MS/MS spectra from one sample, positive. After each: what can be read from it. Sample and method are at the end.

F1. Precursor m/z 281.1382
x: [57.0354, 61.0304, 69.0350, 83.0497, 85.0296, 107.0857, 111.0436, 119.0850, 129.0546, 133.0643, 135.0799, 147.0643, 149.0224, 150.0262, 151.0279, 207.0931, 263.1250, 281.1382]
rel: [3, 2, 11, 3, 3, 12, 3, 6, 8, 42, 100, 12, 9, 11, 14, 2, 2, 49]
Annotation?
Composition C15H21O5+; not identified further. Estimated probability 0.99. Eluted at 0.7 min.
Peaks:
- 107.0857 = C8H11+
- 119.0850 = C9H11+
- 129.0546 = C6H9O3+
- 133.0643 = C9H9O+
- 135.0799 = C9H11O+
- 147.0643 = C6H11O4+
- 149.0224 = C8H5O3+
- 281.1382 = C15H21O5+ (precursor)

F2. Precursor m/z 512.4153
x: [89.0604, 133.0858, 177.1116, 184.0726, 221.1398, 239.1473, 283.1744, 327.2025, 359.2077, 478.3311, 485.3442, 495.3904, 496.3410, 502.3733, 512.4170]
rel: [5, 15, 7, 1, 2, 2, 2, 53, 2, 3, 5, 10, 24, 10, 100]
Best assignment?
Likely formula C26H54O8 ([M+NH4]+, ion C26H58NO8+). Class: Organooxygen compounds. Estimated probability 0.96. Eluted at 1.6 min.
Peaks:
- 89.0604 = C4H9O2+
- 133.0858 = C6H13O3+
- 177.1116 = C8H17O4+
- 327.2025 = C14H31O8+
- 495.3904 = C26H55O8+ loss of NH3
- 512.4170 = C26H58NO8+ (precursor)
Possible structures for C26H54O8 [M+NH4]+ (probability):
- Dodecylheptaglycol, CCCCCCCCCCCCOCCOCCOCCOCCOCCOCCOCCO, p=0.24
- CCCCCCCCCCC(C)OCCOCCOCCOCCOCCOCCOCCO (in silico), p=0.04
- CCCCCCCC(CCCC)OCCOCCOCCOCCOCCOCCOCCO, p=0.04
- something else, p=0.68

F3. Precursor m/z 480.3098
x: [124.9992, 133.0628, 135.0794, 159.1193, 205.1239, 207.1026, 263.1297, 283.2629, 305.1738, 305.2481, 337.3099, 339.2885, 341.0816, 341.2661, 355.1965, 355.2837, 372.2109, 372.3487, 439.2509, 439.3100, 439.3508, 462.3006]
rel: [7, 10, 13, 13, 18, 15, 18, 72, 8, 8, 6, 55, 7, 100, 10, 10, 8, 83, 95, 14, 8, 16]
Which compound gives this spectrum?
Fragments are those of a lysophosphatidylethanolamine. Mass fits LPE 18:1, C23H46NO7P, as [M+H]+. Eluted at 1.8 min.
Peaks:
- 135.0794 = C9H11O+
- 207.1026 = C12H15O3+
- 283.2629 = C18H35O2+
- 305.2481 = C20H33O2+
- 337.3099 = C22H41O2+
- 339.2885 = C21H39O3+
- 341.2661 = C20H37O4+
- 355.2837 = C21H39O4+
- 372.3487 = C22H46NO3+

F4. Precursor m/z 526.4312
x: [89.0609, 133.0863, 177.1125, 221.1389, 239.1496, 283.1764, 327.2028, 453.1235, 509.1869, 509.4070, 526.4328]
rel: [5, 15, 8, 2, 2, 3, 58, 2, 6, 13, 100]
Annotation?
Likely formula C27H56O8 ([M+NH4]+, ion C27H60NO8+). Class: Organooxygen compounds. Estimated probability 0.92. Eluted at 2.0 min.
Peaks:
- 283.1764 = C12H27O7+
- 327.2028 = C14H31O8+
- 509.4070 = C27H57O8+ loss of NH3
- 526.4328 = C27H60NO8+ (precursor)

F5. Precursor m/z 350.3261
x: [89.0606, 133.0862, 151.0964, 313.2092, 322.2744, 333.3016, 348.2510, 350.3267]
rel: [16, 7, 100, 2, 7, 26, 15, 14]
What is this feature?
Likely formula C19H40O4 ([M+NH4]+, ion C19H44NO4+). Class: Organooxygen compounds. Estimated probability 0.98. Eluted at 2.3 min.
Peaks:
- 151.0964 = C6H15O4+
- 333.3016 = C19H41O4+ loss of NH3
Possible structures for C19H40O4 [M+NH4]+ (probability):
- 2-[2-(2-tridecoxyethoxy)ethoxy]ethanol, CCCCCCCCCCCCCOCCOCCOCCO, p=0.50
- something else, p=0.50

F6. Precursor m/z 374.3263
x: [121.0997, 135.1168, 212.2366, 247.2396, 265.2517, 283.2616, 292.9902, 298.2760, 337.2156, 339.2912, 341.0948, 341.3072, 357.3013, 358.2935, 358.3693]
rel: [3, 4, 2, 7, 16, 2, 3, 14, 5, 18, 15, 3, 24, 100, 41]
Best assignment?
Composition C21H44NO4+; not identified further. Class: Glycerolipids. Estimated probability 0.95. Eluted at 2.9 min.
Peaks:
- 265.2517 = C18H33O+
- 339.2912 = C21H39O3+ loss of H2O + NH3
- 357.3013 = C21H41O4+ loss of NH3
- 358.2935 = C20H40NO4+ loss of CH4

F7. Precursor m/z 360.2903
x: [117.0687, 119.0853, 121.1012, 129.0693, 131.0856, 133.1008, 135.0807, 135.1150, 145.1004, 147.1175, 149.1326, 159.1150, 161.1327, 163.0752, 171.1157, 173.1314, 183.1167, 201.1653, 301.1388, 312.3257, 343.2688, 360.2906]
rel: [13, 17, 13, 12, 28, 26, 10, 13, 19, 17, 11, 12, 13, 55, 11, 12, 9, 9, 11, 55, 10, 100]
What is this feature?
Composition C23H38NO2+; not identified further. Estimated probability 0.97. Eluted at 3.7 min.
Peaks:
- 117.0687 = C9H9+
- 119.0853 = C9H11+
- 121.1012 = C9H13+
- 129.0693 = C10H9+
- 131.0856 = C10H11+
- 133.1008 = C10H13+
- 135.0807 = C9H11O+
- 145.1004 = C11H13+
- 147.1175 = C11H15+
- 149.1326 = C11H17+
- 161.1327 = C12H17+
- 163.0752 = C10H11O2+
- 171.1157 = C13H15+
- 173.1314 = C13H17+
- 183.1167 = C14H15+
- 360.2906 = C23H38NO2+ (precursor)

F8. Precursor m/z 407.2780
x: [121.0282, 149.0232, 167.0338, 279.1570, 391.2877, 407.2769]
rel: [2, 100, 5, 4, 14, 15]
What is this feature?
Likely formula C24H38O5 ([M+H]+, ion C24H39O5+). Class: Benzene and substituted derivatives. Estimated probability 0.96. Eluted at 3.9 min.
Peaks:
- 149.0232 = C8H5O3+
- 167.0338 = C8H7O4+
- 279.1570 = C16H23O4+
- 407.2769 = C24H39O5+ (precursor)

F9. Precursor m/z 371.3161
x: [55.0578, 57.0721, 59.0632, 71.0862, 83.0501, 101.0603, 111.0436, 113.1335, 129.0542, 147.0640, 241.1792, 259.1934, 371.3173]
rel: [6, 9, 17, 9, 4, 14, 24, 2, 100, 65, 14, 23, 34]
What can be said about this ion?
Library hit: Di(2-ethylhexyl) adipate; C22H42O4; [M+H]+; CCCCC(CC)COC(=O)CCCCC(=O)OCC(CC)CCCC. (Lipids and lipid-like molecules / Fatty Acyls). Eluted at 4.1 min.
Peaks:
- 71.0862 = C5H11+
- 101.0603 = C5H9O2+
- 111.0436 = C6H7O2+
- 129.0542 = C6H9O3+
- 147.0640 = C6H11O4+
- 241.1792 = C14H25O3+ from *C(=O)CCCCC(=O)OCC(CC)CCCC
- 371.3173 = C22H43O4+ (precursor)

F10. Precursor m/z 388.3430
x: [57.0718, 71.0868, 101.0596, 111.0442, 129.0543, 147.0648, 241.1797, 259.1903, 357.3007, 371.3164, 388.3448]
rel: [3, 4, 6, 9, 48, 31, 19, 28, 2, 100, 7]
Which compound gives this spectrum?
Composition C22H46NO4+; not identified further. Class: Fatty Acyls. Estimated probability 1.00. Eluted at 4.1 min.
Peaks:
- 101.0596 = C5H9O2+
- 111.0442 = C6H7O2+
- 129.0543 = C6H9O3+
- 147.0648 = C6H11O4+
- 259.1903 = C14H27O4+
- 371.3164 = C22H43O4+ loss of NH3
- 388.3448 = C22H46NO4+ (precursor)

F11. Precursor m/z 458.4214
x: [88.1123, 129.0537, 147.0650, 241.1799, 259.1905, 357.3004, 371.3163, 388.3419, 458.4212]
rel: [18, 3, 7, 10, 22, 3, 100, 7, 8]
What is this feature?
Tentative composition C27H56NO4+. Class: Fatty Acyls. Estimated probability 0.81. Eluted at 4.2 min.
Peaks:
- 147.0650 = C6H11O4+
- 241.1799 = C14H25O3+
- 259.1905 = C14H27O4+
- 371.3163 = C22H43O4+ loss of C5H13N
- 388.3419 = C22H46NO4+ loss of C5H10
- 458.4212 = C27H56NO4+ (precursor)

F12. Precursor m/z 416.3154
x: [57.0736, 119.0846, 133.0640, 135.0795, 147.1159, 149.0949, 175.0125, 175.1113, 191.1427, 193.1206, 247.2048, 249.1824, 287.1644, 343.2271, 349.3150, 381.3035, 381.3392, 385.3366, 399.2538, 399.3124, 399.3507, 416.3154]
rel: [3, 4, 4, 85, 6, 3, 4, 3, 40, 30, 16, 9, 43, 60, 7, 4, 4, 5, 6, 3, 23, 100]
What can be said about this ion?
Composition C26H42NO3+; not identified further. Class: Benzene and substituted derivatives. Estimated probability 0.93. Eluted at 4.3 min.
Peaks:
- 119.0846 = C9H11+
- 133.0640 = C9H9O+
- 135.0795 = C9H11O+
- 147.1159 = C11H15+
- 191.1427 = C13H19O+
- 247.2048 = C17H27O+
- 287.1644 = C18H23O3+
- 343.2271 = C22H31O3+ loss of C4H11N
- 416.3154 = C26H42NO3+ (precursor)
Possible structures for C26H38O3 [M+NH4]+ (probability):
- CC(C)(C)c1ccc(OCCCOCCCOc2ccc(C(C)(C)C)cc2)cc1 (in silico), p=0.11
- something else, p=0.89

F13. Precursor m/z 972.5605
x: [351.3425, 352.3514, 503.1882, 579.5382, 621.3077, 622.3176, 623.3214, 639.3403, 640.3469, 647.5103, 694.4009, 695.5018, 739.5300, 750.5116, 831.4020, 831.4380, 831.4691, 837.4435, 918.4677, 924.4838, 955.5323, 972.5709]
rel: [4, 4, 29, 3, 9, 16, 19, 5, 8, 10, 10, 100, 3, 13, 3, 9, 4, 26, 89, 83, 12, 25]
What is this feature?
[M+NH4]+ of PI 44:12, C53H79O13P (rule-based lipid annotation). Eluted at 4.6 min.
Peaks:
- 621.3077 = C36H45O9+
- 647.5103 = C36H71O9+
- 831.4380 = C45H68O12P+
- 955.5323 = C53H80O13P+ loss of NH3

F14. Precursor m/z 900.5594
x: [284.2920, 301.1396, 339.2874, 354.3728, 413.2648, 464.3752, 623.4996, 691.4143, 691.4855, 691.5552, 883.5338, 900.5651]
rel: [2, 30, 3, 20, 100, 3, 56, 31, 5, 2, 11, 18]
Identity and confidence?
PI 38:6, C47H79O13P, [M+NH4]+; phosphatidylinositol by its class-specific fragments. Only the total of carbons and double bonds is known. Eluted at 5.0 min.
Peaks:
- 301.1396 = C11H26O7P+
- 354.3728 = C23H48NO+
- 413.2648 = C19H42O7P+
- 691.4143 = C35H64O11P+
- 883.5338 = C47H80O13P+ loss of NH3
- 900.5651 = C47H83NO13P+ (precursor)

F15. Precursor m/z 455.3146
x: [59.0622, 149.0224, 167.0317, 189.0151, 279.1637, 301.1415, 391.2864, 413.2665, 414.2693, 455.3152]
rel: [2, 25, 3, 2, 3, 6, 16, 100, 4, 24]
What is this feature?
Likely formula C27H44O4 ([M+Na]+, ion C27H44NaO4+). Class: Benzene and substituted derivatives. Estimated probability 0.94. Eluted at 5.1 min.
Peaks:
- 149.0224 = C8H5O3+
- 301.1415 = C16H22NaO4+
- 391.2864 = C24H39O4+ loss of C3H5Na
- 413.2665 = C24H38NaO4+ loss of C3H6
- 455.3152 = C27H44NaO4+ (precursor)
Possible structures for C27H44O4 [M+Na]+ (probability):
- 1-O-hexadecyl 2-O-propan-2-yl benzene-1,2-dicarboxylate, CCCCCCCCCCCCCCCCOC(=O)c1ccccc1C(=O)OC(C)C, p=0.13
- something else, p=0.87

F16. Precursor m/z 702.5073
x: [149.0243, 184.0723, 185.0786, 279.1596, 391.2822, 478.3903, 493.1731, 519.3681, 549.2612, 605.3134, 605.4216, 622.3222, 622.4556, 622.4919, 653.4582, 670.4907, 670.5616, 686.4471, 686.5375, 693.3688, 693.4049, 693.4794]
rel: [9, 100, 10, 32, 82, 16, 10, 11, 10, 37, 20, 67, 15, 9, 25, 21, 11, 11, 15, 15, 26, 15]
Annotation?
Fragments are those of a phosphatidylcholine. Mass fits PC 30:2, C38H72NO8P, as [M+H]+. Sum composition; the individual chains are not resolved. Eluted at 5.1 min.
Peaks:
- 184.0723 = C5H15NO4P+
- 279.1596 = C16H23O4+
- 391.2822 = C24H39O4+
- 478.3903 = C29H52NO4+
- 605.4216 = C35H60NO5P+•

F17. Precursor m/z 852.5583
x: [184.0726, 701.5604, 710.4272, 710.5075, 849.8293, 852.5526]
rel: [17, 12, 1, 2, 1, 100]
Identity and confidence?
[M+H]+ of PC 42:11, C50H78NO8P (rule-based lipid annotation). Eluted at 5.2 min.
Peaks:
- 184.0726 = C5H15NO4P+
- 852.5526 = C50H79NO8P+ (precursor)

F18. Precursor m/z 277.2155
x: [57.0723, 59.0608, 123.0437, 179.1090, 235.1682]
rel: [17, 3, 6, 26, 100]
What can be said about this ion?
Likely formula C18H28O2 ([M+H]+, ion C18H29O2+). Estimated probability 0.97. Eluted at 5.3 min.
Peaks:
- 123.0437 = C7H7O2+
- 235.1682 = C15H23O2+ loss of C3H6

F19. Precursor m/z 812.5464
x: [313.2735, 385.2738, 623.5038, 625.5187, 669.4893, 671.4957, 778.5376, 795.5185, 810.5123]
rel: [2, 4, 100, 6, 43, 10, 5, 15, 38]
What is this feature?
phosphatidylglycerol (or its isomer BMP); PG 38:6; C44H75O10P; [M+NH4]+. Only the total of carbons and double bonds is known. Eluted at 5.3 min.
Peaks:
- 385.2738 = C25H37O3+
- 795.5185 = C44H76O10P+ loss of NH3

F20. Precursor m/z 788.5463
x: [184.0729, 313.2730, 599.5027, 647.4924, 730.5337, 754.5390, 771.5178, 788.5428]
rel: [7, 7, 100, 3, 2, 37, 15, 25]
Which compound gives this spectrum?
Composition C42H79NO10P+; not identified further. Class: Glycerophospholipids. Estimated probability 0.97. Eluted at 5.4 min.
Peaks:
- 184.0729 = C5H15NO4P+
- 313.2730 = C19H37O3+
- 599.5027 = C39H67O4+
- 771.5178 = C42H76O10P+ loss of NH3
- 788.5428 = C42H79NO10P+ (precursor)

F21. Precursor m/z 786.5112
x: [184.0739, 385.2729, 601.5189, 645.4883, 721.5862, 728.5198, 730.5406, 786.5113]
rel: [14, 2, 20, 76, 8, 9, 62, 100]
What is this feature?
Level 4: C45H73NO8P+. Eluted at 5.5 min.
Peaks:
- 184.0739 = C5H15NO4P+
- 601.5189 = C39H69O4+
- 645.4883 = C43H65O4+
- 786.5113 = C45H73NO8P+ (precursor)

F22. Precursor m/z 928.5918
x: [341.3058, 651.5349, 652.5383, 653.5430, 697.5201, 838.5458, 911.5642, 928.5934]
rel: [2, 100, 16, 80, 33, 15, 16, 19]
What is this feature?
Fragments are those of a phosphatidylinositol. Mass fits PI 40:6, C49H83O13P, as [M+NH4]+. Sum composition; the individual chains are not resolved. Eluted at 5.8 min.
Peaks:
- 911.5642 = C49H84O13P+ loss of NH3
- 928.5934 = C49H87NO13P+ (precursor)

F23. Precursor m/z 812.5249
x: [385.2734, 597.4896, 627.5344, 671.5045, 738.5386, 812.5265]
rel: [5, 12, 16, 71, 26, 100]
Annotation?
Fragments are those of a phosphatidylethanolamine. Mass fits PE 42:10, C47H74NO8P, as [M+H]+. Only the total of carbons and double bonds is known. Eluted at 5.8 min.
Peaks:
- 627.5344 = C41H71O4+
- 671.5045 = C45H67O4+
- 812.5265 = C47H75NO8P+ (precursor)

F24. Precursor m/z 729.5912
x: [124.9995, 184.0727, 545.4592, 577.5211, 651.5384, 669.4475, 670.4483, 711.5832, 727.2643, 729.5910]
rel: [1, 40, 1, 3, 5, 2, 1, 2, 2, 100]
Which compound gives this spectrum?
sphingomyelin; SM 36:2;O2; C41H81N2O6P; [M+H]+. Sum composition; the individual chains are not resolved. Eluted at 5.9 min.
Peaks:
- 184.0727 = C5H15NO4P+
- 711.5832 = C41H80N2O5P+ loss of H2O
- 729.5910 = C41H82N2O6P+ (precursor)

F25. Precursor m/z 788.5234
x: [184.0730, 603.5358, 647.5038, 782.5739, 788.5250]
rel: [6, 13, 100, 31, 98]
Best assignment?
Composition C45H75NO8P+; not identified further. Class: Glycerophospholipids. Estimated probability 0.97. Eluted at 5.9 min.
Peaks:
- 184.0730 = C5H15NO4P+
- 603.5358 = C39H71O4+
- 647.5038 = C43H67O4+
- 788.5250 = C45H75NO8P+ (precursor)

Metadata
Organism: Mus musculus
Sample metadata: time: 1 year old; method: QTOF positive mode; material: retinal tissue; sex: male
Dataset: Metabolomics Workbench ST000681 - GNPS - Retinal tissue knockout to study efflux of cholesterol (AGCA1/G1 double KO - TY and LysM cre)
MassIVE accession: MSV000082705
